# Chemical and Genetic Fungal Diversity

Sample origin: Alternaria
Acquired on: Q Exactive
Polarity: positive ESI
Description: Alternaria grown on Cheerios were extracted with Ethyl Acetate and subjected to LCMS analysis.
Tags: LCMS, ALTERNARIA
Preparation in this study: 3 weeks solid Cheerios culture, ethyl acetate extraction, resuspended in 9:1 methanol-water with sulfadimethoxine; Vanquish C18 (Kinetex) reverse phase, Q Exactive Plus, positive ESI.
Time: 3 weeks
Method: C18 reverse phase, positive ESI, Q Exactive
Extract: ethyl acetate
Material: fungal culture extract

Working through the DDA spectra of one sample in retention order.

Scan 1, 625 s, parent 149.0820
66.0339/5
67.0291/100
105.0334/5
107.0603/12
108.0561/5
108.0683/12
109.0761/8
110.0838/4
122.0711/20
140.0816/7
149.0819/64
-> Ion formula C7H9N4+; adduct and structure open.
Assigned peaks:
  66.0339 = C4H4N+ (C3H5N3 lost)
  67.0291 = C3H3N2+ (C4H6N2 lost)
  107.0603 = C6H7N2+ (CH2N2 lost)
  108.0561 = C5H6N3+ (C2H3N lost)
  108.0683 = C6H8N2+•
  109.0761 = C6H9N2+ (CN2 lost)
  122.0711 = C6H8N3+ (HCN lost)
  149.0819 = C7H9N4+ precursor

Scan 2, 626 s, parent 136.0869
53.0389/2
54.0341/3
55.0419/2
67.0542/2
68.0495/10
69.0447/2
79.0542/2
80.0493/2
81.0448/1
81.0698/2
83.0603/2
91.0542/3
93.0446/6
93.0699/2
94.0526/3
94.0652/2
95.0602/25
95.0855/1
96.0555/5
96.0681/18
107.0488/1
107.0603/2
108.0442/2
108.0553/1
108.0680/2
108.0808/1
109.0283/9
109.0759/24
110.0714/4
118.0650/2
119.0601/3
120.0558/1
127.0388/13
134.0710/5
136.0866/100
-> Ion formula C7H10N3+; adduct and structure open.
Assigned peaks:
  53.0389 = C4H5+ (C3H5N3 lost)
  54.0341 = C3H4N+ (C4H6N2 lost)
  67.0542 = C5H7+ (C2H3N3 lost)
  68.0495 = C4H6N+ (C3H4N2 lost)
  69.0447 = C3H5N2+ (C4H5N lost)
  79.0542 = C6H7+ (CH3N3 lost)
  80.0493 = C5H6N+ (C2H4N2 lost)
  81.0448 = C4H5N2+ (C3H5N lost)
  81.0698 = C6H9+ (CHN3 lost)
  83.0603 = C4H7N2+ (C3H3N lost)
  93.0446 = C5H5N2+ (C2H5N lost)
  94.0526 = C5H6N2+•
  94.0652 = C6H8N+ (CH2N2 lost)
  95.0602 = C5H7N2+ (C2H3N lost)
  96.0555 = C4H6N3+ (C3H4 lost)
  107.0603 = C6H7N2+ (CH3N lost)
  108.0553 = C5H6N3+ (C2H4 lost)
  109.0759 = C6H9N2+ (HCN lost)
  110.0714 = C5H8N3+ (C2H2 lost)
  119.0601 = C7H7N2+ (NH3 lost)
  120.0558 = C6H6N3+ (CH4 lost)
  136.0866 = C7H10N3+ precursor

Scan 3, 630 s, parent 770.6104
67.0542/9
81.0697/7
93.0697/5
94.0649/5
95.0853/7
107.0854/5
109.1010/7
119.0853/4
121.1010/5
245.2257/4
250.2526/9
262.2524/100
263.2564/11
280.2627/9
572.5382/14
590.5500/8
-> C44H84NO9+; most likely C44H83NO9 as [M+H]+. No structure assigned. Class: Sphingolipids.
Assigned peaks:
  67.0542 = C5H7+
  81.0697 = C6H9+
  93.0697 = C7H9+
  94.0649 = C6H8N+
  95.0853 = C7H11+
  107.0854 = C8H11+
  109.1010 = C8H13+
  119.0853 = C9H11+
  245.2257 = C18H29+
  250.2526 = C17H32N+
  262.2524 = C18H32N+
  280.2627 = C18H34NO+
  572.5382 = C38H70NO2+
  590.5500 = C38H72NO3+

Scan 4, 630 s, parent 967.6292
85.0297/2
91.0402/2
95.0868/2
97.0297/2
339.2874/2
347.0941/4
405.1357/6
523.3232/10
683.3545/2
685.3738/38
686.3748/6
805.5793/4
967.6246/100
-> Unassigned.

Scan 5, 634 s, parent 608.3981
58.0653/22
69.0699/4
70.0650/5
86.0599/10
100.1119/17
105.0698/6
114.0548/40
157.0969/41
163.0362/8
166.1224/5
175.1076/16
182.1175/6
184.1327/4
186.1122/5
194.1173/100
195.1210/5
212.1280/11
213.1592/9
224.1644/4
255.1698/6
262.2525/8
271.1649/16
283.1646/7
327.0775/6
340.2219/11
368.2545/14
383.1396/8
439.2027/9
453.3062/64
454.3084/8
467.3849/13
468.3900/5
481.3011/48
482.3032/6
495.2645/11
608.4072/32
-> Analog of 3-L-Valinedestruxin B (CCC(C)C1NC(=O)C2CCCN2C(=O)C(CC(C)C)OC(=O)CCNC(=O)C(C)N(C)C(=O)C(C(C)C)NC1=O); mass difference +28.0313, +C2H4. Formula C31H53N5O7, [M+H]+. Treat the relationship as a lead only.
Assigned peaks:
  58.0653 = C3H8N+
  70.0650 = C4H8N+
  86.0599 = C4H8NO+
  114.0548 = C5H8NO2+
  157.0969 = C7H13N2O2+
  175.1076 = C7H15N2O3+
  194.1173 = C11H16NO2+
  212.1280 = C11H18NO3+
  213.1592 = C11H21N2O2+
  255.1698 = C13H23N2O3+
  271.1649 = C13H23N2O4+
  283.1646 = C14H23N2O4+
  340.2219 = C17H30N3O4+
  368.2545 = C19H34N3O4+
  453.3062 = C23H41N4O5+
  481.3011 = C24H41N4O6+
  608.4072 = C31H54N5O7+ precursor

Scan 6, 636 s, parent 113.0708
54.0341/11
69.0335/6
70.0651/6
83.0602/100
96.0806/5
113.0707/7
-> Ion formula C5H9N2O+; adduct and structure open.
Assigned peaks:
  54.0341 = C3H4N+ (C2H5NO lost)
  69.0335 = C4H5O+ (CH4N2 lost)
  70.0651 = C4H8N+ (HNCO lost)
  83.0602 = C4H7N2+ (CH2O lost)
  113.0707 = C5H9N2O+ precursor

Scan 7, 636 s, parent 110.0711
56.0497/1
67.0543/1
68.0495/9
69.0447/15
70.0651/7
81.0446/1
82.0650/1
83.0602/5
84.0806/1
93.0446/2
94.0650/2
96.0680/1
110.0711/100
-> Ion formula C5H8N3+; adduct and structure open.
Assigned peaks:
  56.0497 = C3H6N+ (C2H2N2 lost)
  68.0495 = C4H6N+ (CH2N2 lost)
  69.0447 = C3H5N2+ (C2H3N lost)
  70.0651 = C4H8N+ (CN2 lost)
  81.0446 = C4H5N2+ (CH3N lost)
  83.0602 = C4H7N2+ (HCN lost)
  93.0446 = C5H5N2+ (NH3 lost)
  110.0711 = C5H8N3+ precursor

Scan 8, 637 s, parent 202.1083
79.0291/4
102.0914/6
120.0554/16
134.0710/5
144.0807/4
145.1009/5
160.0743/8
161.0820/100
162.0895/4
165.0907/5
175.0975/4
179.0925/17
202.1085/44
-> Ion formula C10H12N5+; adduct and structure open.
Assigned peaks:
  79.0291 = C4H3N2+
  120.0554 = C6H6N3+ (C4H6N2 lost)
  134.0710 = C7H8N3+ (C3H4N2 lost)
  161.0820 = C8H9N4+ (C2H3N lost)
  175.0975 = C9H11N4+ (HCN lost)
  202.1085 = C10H12N5+ precursor

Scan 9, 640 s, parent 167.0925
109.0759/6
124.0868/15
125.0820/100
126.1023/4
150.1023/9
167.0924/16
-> C7H11N4O+; most likely C7H10N4O as [M+H]+. No structure assigned. Class: Organonitrogen compounds.
Possible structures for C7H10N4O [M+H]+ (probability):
  CC(=O)Nc1nc(C)nc(C)n1 (in silico) (6%)
  CC(=O)Nc1nnc(C)c(C)n1 (in silico) (5%)
  N-[6-(methylamino)pyrimidin-4-yl]acetamide, CNc1cc(NC(C)=O)ncn1 (4%)
  other (85%)
Assigned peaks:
  109.0759 = C6H9N2+ (CH2N2O lost)
  124.0868 = C6H10N3+ (HNCO lost)
  125.0820 = C5H9N4+ (C2H2O lost)
  167.0924 = C7H11N4O+ precursor

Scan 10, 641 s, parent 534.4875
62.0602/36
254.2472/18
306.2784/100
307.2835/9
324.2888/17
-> C34H64NO3+; most likely C34H63NO3 as [M+H]+. No structure assigned. Class: Fatty Acyls.
Possible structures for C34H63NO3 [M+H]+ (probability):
  CCCCCC=CCC=CCCCCCCCC(=O)NCCOC(=O)CCCCCCCCCCCCC (in silico) (17%)
  CCCCCC=CCC=CCCCCCCCC(=O)OCCNC(=O)CCCCCCCCCCCCC (in silico) (3%)
  other (80%)
Assigned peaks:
  62.0602 = C2H8NO+
  254.2472 = C16H32NO+
  306.2784 = C20H36NO+
  324.2888 = C20H38NO2+

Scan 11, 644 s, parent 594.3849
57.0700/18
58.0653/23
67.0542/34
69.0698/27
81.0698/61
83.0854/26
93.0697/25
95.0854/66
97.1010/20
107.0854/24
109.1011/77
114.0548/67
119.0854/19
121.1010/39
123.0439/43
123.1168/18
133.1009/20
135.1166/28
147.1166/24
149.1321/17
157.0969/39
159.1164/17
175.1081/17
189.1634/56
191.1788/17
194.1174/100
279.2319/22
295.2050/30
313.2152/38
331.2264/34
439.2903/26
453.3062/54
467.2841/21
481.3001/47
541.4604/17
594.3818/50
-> C30H52N5O7+; most likely C30H51N5O7 as [M+H]+. No structure assigned. Class: Peptidomimetics.
Assigned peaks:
  57.0700 = C4H9+
  58.0653 = C3H8N+
  67.0542 = C5H7+
  69.0698 = C5H9+
  81.0698 = C6H9+
  83.0854 = C6H11+
  93.0697 = C7H9+
  95.0854 = C7H11+
  97.1010 = C7H13+
  107.0854 = C8H11+
  109.1011 = C8H13+
  114.0548 = C5H8NO2+
  119.0854 = C9H11+
  123.0439 = C7H7O2+
  123.1168 = C9H15+
  133.1009 = C10H13+
  135.1166 = C10H15+
  147.1166 = C11H15+
  149.1321 = C11H17+
  157.0969 = C7H13N2O2+
  159.1164 = C12H15+
  175.1081 = C7H15N2O3+
  189.1634 = C14H21+
  191.1788 = C14H23+
  194.1174 = C11H16NO2+
  279.2319 = C18H31O2+
  295.2050 = C21H27O+
  313.2152 = C21H29O2+
  331.2264 = C21H31O3+
  439.2903 = C22H39N4O5+
  453.3062 = C23H41N4O5+
  481.3001 = C24H41N4O6+
  594.3818 = C30H52N5O7+ precursor

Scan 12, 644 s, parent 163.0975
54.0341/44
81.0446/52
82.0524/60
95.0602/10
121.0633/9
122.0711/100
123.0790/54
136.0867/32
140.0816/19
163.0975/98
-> Ion formula C8H11N4+; adduct and structure open.
Assigned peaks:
  54.0341 = C3H4N+
  81.0446 = C4H5N2+ (C4H6N2 lost)
  95.0602 = C5H7N2+ (C3H4N2 lost)
  122.0711 = C6H8N3+ (C2H3N lost)
  123.0790 = C6H9N3+•
  136.0867 = C7H10N3+ (HCN lost)
  163.0975 = C8H11N4+ precursor
